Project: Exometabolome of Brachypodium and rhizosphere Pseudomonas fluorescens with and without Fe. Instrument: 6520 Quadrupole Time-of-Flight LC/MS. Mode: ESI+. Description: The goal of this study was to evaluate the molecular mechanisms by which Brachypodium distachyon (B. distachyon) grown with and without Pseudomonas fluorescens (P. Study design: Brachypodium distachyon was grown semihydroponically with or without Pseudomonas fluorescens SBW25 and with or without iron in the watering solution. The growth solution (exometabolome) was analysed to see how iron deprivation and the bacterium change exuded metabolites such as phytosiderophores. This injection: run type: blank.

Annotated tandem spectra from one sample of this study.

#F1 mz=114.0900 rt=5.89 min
[53.0377, 236] [C4H5+ loss of C2H7NO]
[55.0170, 430] [C3H3O+ loss of C3H9N]
[55.0529, 999] [C4H7+ loss of C2H5NO]
[55.0852, 51]
[74.9301, 61]
[77.0361, 230]
Interpretation: Composition C6H12NO+; not identified further. Estimated probability 1.00.

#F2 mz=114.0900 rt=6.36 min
[54.0419, 145]
[55.0175, 433] [C3H3O+ loss of C3H9N]
[55.0537, 619] [C4H7+ loss of C2H5NO]
[55.9344, 144]
[56.9407, 143]
[57.9628, 101]
[66.0420, 147]
[68.0478, 146]
[69.0698, 690] [C5H9+ loss of CH3NO]
[70.0626, 128]
[77.0049, 146]
[77.0373, 151]
[96.0808, 269] [C6H10N+ loss of H2O]
[114.0911, 999] [C6H12NO+ precursor]
Interpretation: Composition C6H12NO+; not identified further. Estimated probability 0.99.
Possible structures (probability): 9% Caprolactam, OC1=NCCCCC1 as [M+H]+; 5% Aminocaproic acid, NCCCCCC(=O)O as [M+H-H2O]+; 3% 1-azaspiro[3.3]heptan-7-ol, OC1CCC12CCN2 as [M+H]+; 83% none of these

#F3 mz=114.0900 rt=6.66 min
[55.0159, 236]
[55.0538, 999] [C4H7+ loss of C2H5NO]
[55.0854, 66]
[56.9635, 413]
[67.0528, 237] [C5H7+ loss of CH5NO]
[69.0687, 530] [C5H9+ loss of CH3NO]
[72.9351, 247]
[77.0372, 241]
[79.0535, 473] [C6H7+ loss of H2O + NH3]
[85.0627, 235]
[114.0895, 699] [C6H12NO+ precursor]
Interpretation: Composition C6H12NO+; not identified further. Estimated probability 0.97.

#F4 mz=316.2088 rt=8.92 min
[55.0542, 290] [C4H7+]
[57.0685, 548] [C4H9+]
[58.0641, 96] [C3H8N+]
[59.0487, 97] [C3H7O+]
[81.0703, 103] [C6H9+]
[84.0806, 477] [C5H10N+]
[85.0649, 548] [C5H9O+]
[87.0426, 304] [C4H7O2+]
[99.0430, 999] [C5H7O2+]
[102.0901, 422] [C5H12NO+]
[114.9668, 97]
[115.0378, 515] [C5H7O3+]
[126.0518, 96]
[159.0627, 185]
Interpretation: Ion C16H30NO5+, likely [M+H]+ of C16H29NO5; structure open. Estimated probability 0.96.
Possible structures for C16H29NO5 [M+H]+ (probability): 49% COC(=O)CCC(=O)OCCN1C(C)(C)CC(O)CC1(C)C; 15% C=C(CC(=O)OC)OOCCN1C(C)(C)CC(O)CC1(C)C; 6% COC(=O)CCC(=O)OCCN1C(C)(C)CCC(O)C1(C)C; 30% none of these

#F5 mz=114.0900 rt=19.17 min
[55.0527, 520] [C4H7+ loss of C2H5NO]
[56.9643, 265]
[57.0527, 45]
[59.0333, 95]
[59.0473, 264]
[59.9284, 118]
[63.0005, 265]
[69.0700, 257] [C5H9+ loss of CH3NO]
[72.9353, 266]
[79.0528, 257] [C6H7+ loss of H2O + NH3]
[97.0635, 266] [C6H9O+ loss of NH3]
[114.0897, 999] [C6H12NO+ precursor]
Interpretation: Composition C6H12NO+; not identified further. Estimated probability 0.91.

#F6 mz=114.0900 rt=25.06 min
[53.0373, 436] [C4H5+ loss of C2H7NO]
[55.0528, 811] [C4H7+ loss of C2H5NO]
[57.0332, 455] [C3H5O+ loss of C3H7N]
[57.0413, 546]
[59.9320, 421]
[59.9641, 56]
[65.0374, 470] [C5H5+ loss of CH7NO]
[69.0691, 877] [C5H9+ loss of CH3NO]
[79.0538, 999] [C6H7+ loss of H2O + NH3]
[89.0382, 424]
[110.0341, 97]
[114.0908, 819] [C6H12NO+ precursor]
Interpretation: Composition C6H12NO+; not identified further. Estimated probability 0.96.

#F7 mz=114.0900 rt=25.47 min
[54.8996, 77]
[55.0547, 528] [C4H7+ loss of C2H5NO]
[55.0755, 69]
[55.9334, 280]
[56.9643, 267]
[65.0389, 273] [C5H5+ loss of CH7NO]
[67.0536, 271] [C5H7+ loss of CH5NO]
[69.0688, 912] [C5H9+ loss of CH3NO]
[70.0629, 240]
[70.9576, 266]
[71.9288, 297]
[72.9354, 273]
[99.0097, 272]
[114.0889, 999]
Interpretation: Composition C6H12NO+; not identified further. Estimated probability 0.91.

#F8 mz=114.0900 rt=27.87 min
[53.0360, 402]
[55.0184, 361] [C3H3O+ loss of C3H9N]
[55.0530, 384] [C4H7+ loss of C2H5NO]
[56.9652, 361]
[57.0315, 362]
[57.0683, 274] [C4H9+ loss of C2H3NO]
[58.0277, 249] [C2H4NO+ loss of C4H8]
[67.0524, 227]
[69.0699, 999] [C5H9+ loss of CH3NO]
[78.0443, 212]
[79.0528, 721] [C6H7+ loss of H2O + NH3]
[79.0796, 64]
[89.0359, 388]
[114.0894, 499] [C6H12NO+ precursor]
Interpretation: Composition C6H12NO+; not identified further. Estimated probability 0.97.

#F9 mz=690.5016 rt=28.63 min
[62.0601, 310] [C2H8NO+]
[69.0695, 999] [C5H9+]
[71.0840, 415] [C5H11+]
[83.0862, 372]
[85.0994, 329] [C6H13+]
[95.0842, 810] [C7H11+]
[97.1001, 528] [C7H13+]
[99.1155, 189] [C7H15+]
[111.1172, 186]
[123.1156, 181] [C9H15+]
[237.2167, 195]
[291.1545, 177]
[549.4778, 661]
[550.4886, 806] [C31H69NO4P+]
Interpretation: phosphatidylethanolamine; PE 32:1; C37H72NO8P; [M+H]+.

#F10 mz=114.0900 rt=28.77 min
[57.0296, 88]
[57.9335, 203]
[57.9906, 145]
[58.9320, 109]
[59.9295, 417]
[67.0544, 340] [C5H7+ loss of CH5NO]
[69.0688, 999] [C5H9+ loss of CH3NO]
[79.0528, 337] [C6H7+ loss of H2O + NH3]
[80.0571, 335]
[86.0621, 333]
[91.9870, 181]
[97.0643, 916] [C6H9O+ loss of NH3]
[97.1067, 63]
[114.0863, 406]
Interpretation: Composition C6H12NO+; not identified further. Estimated probability 0.90.

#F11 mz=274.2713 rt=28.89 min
[57.0695, 765] [C4H9+]
[58.0646, 53]
[70.0642, 999]
[70.0998, 51]
[71.0854, 49] [C5H11+]
[88.0750, 190]
[89.0812, 50]
[106.0733, 51]
[109.0721, 48]
[119.0840, 49]
[131.0827, 48]
[136.0846, 49]
[159.0641, 49]
[189.0532, 50]
Interpretation: Composition C16H36NO2+; not identified further. Estimated probability 0.99.

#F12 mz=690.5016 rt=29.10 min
[55.0543, 269] [C4H7+]
[57.0689, 557] [C4H9+]
[67.0538, 242] [C5H7+]
[69.0695, 656] [C5H9+]
[81.0683, 255] [C6H9+]
[83.0845, 392] [C6H11+]
[85.0993, 377]
[95.0842, 963] [C7H11+]
[97.0987, 277]
[109.1004, 599] [C8H13+]
[123.1148, 431] [C9H15+]
[313.2682, 301]
[549.4832, 999] [C35H65O4+]
[550.4824, 514]
Interpretation: phosphatidylethanolamine; PE 32:1; C37H72NO8P; [M+H]+.

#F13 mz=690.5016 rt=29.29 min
[57.0695, 821] [C4H9+]
[67.0534, 369] [C5H7+]
[71.0851, 454] [C5H11+]
[81.0680, 396]
[85.1004, 470] [C6H13+]
[95.0844, 899] [C7H11+]
[97.0989, 432]
[109.1003, 159] [C8H13+]
[111.1146, 220]
[121.0994, 610] [C9H13+]
[123.1151, 185] [C9H15+]
[237.2189, 212] [C16H29O+]
[549.4832, 999] [C35H65O4+]
[550.4818, 189]
Interpretation: Lipid: PE 32:1 (C37H72NO8P, [M+H]+).

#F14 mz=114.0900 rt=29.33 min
[55.0540, 408] [C4H7+ loss of C2H5NO]
[56.0472, 170]
[59.0482, 209] [C3H7O+ loss of C3H5N]
[65.0367, 205]
[67.0537, 212] [C5H7+ loss of CH5NO]
[72.9355, 109]
[96.0795, 396] [C6H10N+ loss of H2O]
[112.0736, 199]
[114.0896, 999] [C6H12NO+ precursor]
Interpretation: Ion C6H12NO+, likely [M+H]+ of C6H11NO; structure open. Estimated probability 0.92.

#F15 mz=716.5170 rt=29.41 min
[137.0964, 61]
[210.0804, 49]
[575.5006, 999] [C37H67O4+]
[576.5013, 510]
[577.5095, 59]
[716.5119, 101] [C39H75NO8P+ precursor]
Interpretation: [M+H]+ of PE 34:2, C39H74NO8P (rule-based lipid annotation).

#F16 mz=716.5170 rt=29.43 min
[55.0540, 248] [C4H7+]
[57.0684, 230] [C4H9+]
[67.0546, 230] [C5H7+]
[69.0689, 465] [C5H9+]
[81.0683, 441] [C6H9+]
[85.1016, 323]
[95.0848, 478] [C7H11+]
[97.1007, 228] [C7H13+]
[107.0858, 270]
[111.1149, 339] [C8H15+]
[135.1164, 245] [C10H15+]
[575.4986, 999] [C37H67O4+]
[576.5010, 677]
[577.5093, 255]
Interpretation: Fragments are those of a phosphatidylethanolamine. Mass fits PE 34:2, C39H74NO8P, as [M+H]+.

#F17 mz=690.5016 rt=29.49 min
[57.0695, 543] [C4H9+]
[69.0701, 183] [C5H9+]
[71.0847, 648] [C5H11+]
[81.0693, 371] [C6H9+]
[85.0997, 389] [C6H13+]
[123.1138, 180]
[137.1302, 267]
[177.1595, 177]
[219.2068, 180]
[237.2178, 176] [C16H29O+]
[239.2336, 178] [C16H31O+]
[313.2673, 187]
[549.4838, 999] [C35H65O4+]
[550.4840, 572]
Interpretation: PE 32:1, C37H72NO8P, [M+H]+; phosphatidylethanolamine by its class-specific fragments.

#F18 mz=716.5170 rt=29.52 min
[62.0594, 274] [C2H8NO+]
[81.0693, 650] [C6H9+]
[83.0845, 280] [C6H11+]
[95.0861, 270]
[97.0993, 205]
[109.1002, 330] [C8H13+]
[111.1119, 161]
[123.1165, 415] [C9H15+]
[135.1138, 275]
[139.1080, 277]
[173.0935, 230]
[497.2180, 150]
[575.5012, 999] [C37H67O4+]
[576.5017, 641]
Interpretation: Lipid: PE 34:2 (C39H74NO8P, [M+H]+).

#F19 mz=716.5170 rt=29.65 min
[57.0693, 313] [C4H9+]
[69.0695, 378] [C5H9+]
[81.0689, 480] [C6H9+]
[83.0836, 228]
[95.0844, 999] [C7H11+]
[97.1006, 329] [C7H13+]
[107.0834, 256]
[109.1010, 682] [C8H13+]
[121.1007, 238] [C9H13+]
[237.2174, 273]
[238.2224, 220]
[575.4979, 800] [C37H67O4+]
[576.5042, 615] [C33H71NO4P+]
[577.5049, 228]
Interpretation: Fragments are those of a phosphatidylethanolamine. Mass fits PE 34:2, C39H74NO8P, as [M+H]+.

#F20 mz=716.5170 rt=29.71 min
[575.4995, 999] [C37H67O4+]
[576.5015, 412]
[577.5082, 111]
Interpretation: Level 3: PE 34:2 | C39H74NO8P | [M+H]+. Sum composition; the individual chains are not resolved.

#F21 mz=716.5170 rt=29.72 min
[55.0535, 384] [C4H7+]
[69.0690, 279] [C5H9+]
[81.0692, 494] [C6H9+]
[95.0832, 210]
[97.0993, 482]
[107.0838, 185] [C8H11+]
[113.0947, 208] [C7H13O+]
[121.0993, 280] [C9H13+]
[123.1146, 181]
[136.1174, 196]
[237.2210, 280]
[575.4996, 999] [C37H67O4+]
[576.4967, 345] [C36H66NO4+]
[577.5060, 247]
Interpretation: PE 34:2, C39H74NO8P, [M+H]+; phosphatidylethanolamine by its class-specific fragments.

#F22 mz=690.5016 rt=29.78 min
[57.0697, 305] [C4H9+]
[69.0685, 307] [C5H9+]
[71.0854, 226] [C5H11+]
[81.0686, 305] [C6H9+]
[83.0834, 262]
[85.0993, 213]
[95.0820, 245]
[97.0999, 628] [C7H13+]
[107.0842, 223] [C8H11+]
[149.1322, 369] [C11H17+]
[239.2339, 279] [C16H31O+]
[280.2613, 354] [C18H34NO+]
[549.4822, 999] [C35H65O4+]
[550.4863, 383]
Interpretation: Level 3: PE 32:1 | C37H72NO8P | [M+H]+.

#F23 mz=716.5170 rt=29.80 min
[575.4978, 999] [C37H67O4+]
[576.5006, 229]
[577.5049, 107]
[716.5190, 57] [C39H75NO8P+ precursor]
Interpretation: PE 34:2, C39H74NO8P, [M+H]+; phosphatidylethanolamine by its class-specific fragments.

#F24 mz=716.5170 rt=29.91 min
[280.2591, 61]
[575.4982, 999] [C37H67O4+]
[576.5001, 299]
[577.5070, 183]
Interpretation: [M+H]+ of PE 34:2, C39H74NO8P (rule-based lipid annotation).

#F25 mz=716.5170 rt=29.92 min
[67.0525, 147]
[69.0698, 223] [C5H9+]
[83.0848, 235] [C6H11+]
[93.0692, 230] [C7H9+]
[95.0837, 264] [C7H11+]
[97.1001, 162] [C7H13+]
[107.0858, 155]
[111.1157, 211] [C8H15+]
[112.1184, 186]
[121.0996, 206] [C9H13+]
[149.1298, 258]
[265.2563, 119]
[575.4984, 999] [C37H67O4+]
[576.5036, 438]
Interpretation: PE 34:2, C39H74NO8P, [M+H]+; phosphatidylethanolamine by its class-specific fragments. Only the total of carbons and double bonds is known.

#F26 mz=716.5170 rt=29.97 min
[88.0737, 84]
[179.1045, 42] [C11H15O2+]
[575.4988, 999] [C37H67O4+]
[576.5018, 471]
[577.5098, 195]
[716.5070, 41]
Interpretation: Lipid: PE 34:2 (C39H74NO8P, [M+H]+). Sum composition; the individual chains are not resolved.

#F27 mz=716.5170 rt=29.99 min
[69.0686, 214] [C5H9+]
[71.0843, 165] [C5H11+]
[83.0851, 543] [C6H11+]
[95.0824, 205]
[97.0994, 357] [C7H13+]
[109.1008, 187] [C8H13+]
[121.0990, 200]
[122.1018, 188]
[123.1160, 260] [C9H15+]
[149.1315, 144] [C11H17+]
[177.1623, 195] [C13H21+]
[280.2578, 174]
[575.4990, 999] [C37H67O4+]
[576.5015, 279]
Interpretation: Lipid: PE 34:2 (C39H74NO8P, [M+H]+). Sum composition; the individual chains are not resolved.

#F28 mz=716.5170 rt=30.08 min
[57.0687, 228] [C4H9+]
[69.0685, 291] [C5H9+]
[81.0684, 254] [C6H9+]
[95.0839, 235] [C7H11+]
[97.1001, 158] [C7H13+]
[107.0848, 235] [C8H11+]
[109.1010, 156] [C8H13+]
[121.0992, 260] [C9H13+]
[123.1157, 236] [C9H15+]
[135.1142, 165]
[149.1301, 149]
[311.2542, 205] [C19H35O3+]
[575.4984, 999] [C37H67O4+]
[576.5043, 208]
Interpretation: phosphatidylethanolamine; PE 34:2; C39H74NO8P; [M+H]+.

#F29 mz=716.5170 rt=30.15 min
[575.4983, 999] [C37H67O4+]
[576.5008, 490]
[577.5054, 190]
[578.5120, 45] [C36H68NO4+]
[716.5173, 61] [C39H75NO8P+ precursor]
Interpretation: Lipid: PE 34:2 (C39H74NO8P, [M+H]+).

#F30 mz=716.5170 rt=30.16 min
[57.0688, 240] [C4H9+]
[81.0698, 338] [C6H9+]
[95.0842, 381] [C7H11+]
[109.1001, 115] [C8H13+]
[111.1149, 279] [C8H15+]
[121.0992, 292] [C9H13+]
[135.1117, 151]
[237.2187, 102] [C16H29O+]
[265.2483, 255]
[280.2614, 139] [C18H34NO+]
[308.2903, 160] [C20H38NO+]
[575.4977, 999] [C37H67O4+]
[576.5082, 178] [C33H71NO4P+]
[577.5074, 114]
Interpretation: Fragments are those of a phosphatidylethanolamine. Mass fits PE 34:2, C39H74NO8P, as [M+H]+.

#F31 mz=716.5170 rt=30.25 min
[57.0692, 248] [C4H9+]
[67.0533, 217] [C5H7+]
[69.0685, 159] [C5H9+]
[83.0843, 174] [C6H11+]
[95.0852, 253] [C7H11+]
[97.0994, 165] [C7H13+]
[107.0828, 158]
[121.1000, 332] [C9H13+]
[135.1152, 308] [C10H15+]
[149.1298, 288]
[219.2067, 177]
[575.4975, 999] [C37H67O4+]
[576.5009, 592]
[577.5076, 169]
Interpretation: Fragments are those of a phosphatidylethanolamine. Mass fits PE 34:2, C39H74NO8P, as [M+H]+.

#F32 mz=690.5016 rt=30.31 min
[57.0690, 686] [C4H9+]
[67.0534, 217] [C5H7+]
[69.0695, 422] [C5H9+]
[71.0860, 249]
[83.0843, 242] [C6H11+]
[85.1017, 266]
[95.0845, 403] [C7H11+]
[97.0998, 304] [C7H13+]
[109.1006, 210] [C8H13+]
[111.1150, 180] [C8H15+]
[237.2197, 203] [C16H29O+]
[549.4810, 999] [C35H65O4+]
[550.4864, 321]
[551.4958, 190] [C35H67O4+]
Interpretation: [M+H]+ of PE 32:1, C37H72NO8P (rule-based lipid annotation).

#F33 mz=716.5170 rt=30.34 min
[55.0548, 198] [C4H7+]
[67.0529, 389] [C5H7+]
[81.0686, 261] [C6H9+]
[83.0843, 463] [C6H11+]
[95.0843, 561] [C7H11+]
[97.0993, 220] [C7H13+]
[107.0826, 277]
[109.1004, 308] [C8H13+]
[121.1007, 407] [C9H13+]
[135.1144, 311]
[197.0774, 196]
[280.2598, 212] [C18H34NO+]
[575.4990, 999] [C37H67O4+]
[576.4978, 244]
Interpretation: PE 34:2, C39H74NO8P, [M+H]+; phosphatidylethanolamine by its class-specific fragments.
